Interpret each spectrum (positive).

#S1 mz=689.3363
peak 70.065 3
peak 72.081 100 = C4H10N+
peak 84.045 7 = C4H6NO+
peak 102.055 6 = C4H8NO2+
peak 114.055 5 = C5H8NO2+
peak 141.066 3
peak 144.066 10 = C6H10NO3+
peak 159.113 24 = C7H15N2O2+
peak 162.076 19 = C6H12NO4+
peak 183.077 13 = C8H11N2O3+
peak 183.113 6 = C9H15N2O2+
peak 187.108 10 = C8H15N2O3+
peak 201.087 12 = C8H13N2O4+
peak 201.124 6 = C9H17N2O3+
peak 229.119 9 = C10H17N2O4+
peak 254.150 14 = C12H20N3O3+
peak 261.144 8 = C11H21N2O5+
peak 272.160 8 = C12H22N3O4+
peak 282.145 32 = C13H20N3O4+
peak 300.155 32 = C13H22N3O5+
peak 316.150 10 = C13H22N3O6+
peak 429.198 41
Annotation: C29H49N6O13+; most likely C29H48N6O13 as [M+H]+. No structure assigned. Class: Carboxylic acids and derivatives. tR 513 s.

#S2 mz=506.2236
peak 73.029 3
peak 81.034 6 = C5H5O+
peak 85.029 100 = C4H5O2+
peak 86.097 6
peak 87.044 4 = C4H7O2+
peak 91.039 6 = C3H7O3+
peak 97.029 28 = C5H5O2+
peak 99.044 5 = C5H7O2+
peak 105.070 9 = C8H9+
peak 109.028 9 = C6H5O2+
peak 124.052 11 = C7H8O2+•
peak 127.039 35 = C6H7O3+
peak 128.071 5
peak 133.065 9 = C9H9O+
peak 137.060 17 = C8H9O2+
peak 145.050 50 = C6H9O4+
peak 146.081 11
peak 162.022 2
peak 163.060 8 = C6H11O5+
peak 165.091 54 = C10H13O2+
peak 392.228 2
peak 447.348 5
Annotation: Composition C22H36NO12+; not identified further. tR 514 s.

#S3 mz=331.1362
peak 81.070 3 = C6H9+
peak 85.029 1 = C4H5O2+
peak 93.070 1 = C7H9+
peak 95.086 1 = C7H11+
peak 107.086 1 = C8H11+
peak 109.101 1 = C8H13+
peak 121.101 1 = C9H13+
peak 123.117 1 = C9H15+
peak 169.084 15 = C7H14NaO3+
peak 185.042 14 = C6H10NaO5+
peak 194.118 4
peak 203.053 5 = C6H12NaO6+
peak 212.129 2
peak 242.048 1
peak 252.196 1
peak 254.139 3
peak 268.154 7
peak 270.207 2
peak 271.210 2
peak 313.118 1
peak 314.176 2
peak 331.137 100 = precursor
Annotation: C13H24NaO8+; most likely C13H24O8 as [M+Na]+. No structure assigned. tR 518 s.

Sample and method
Organism: Solanum lycopersicum
Acquired on: Q Exactive
Method: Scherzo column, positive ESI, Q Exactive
Material: Seed
Extract: methanol-water (1:1)
Data set: Tomato Endophyte Positive Mode
Tags: Tomato, Endophyte
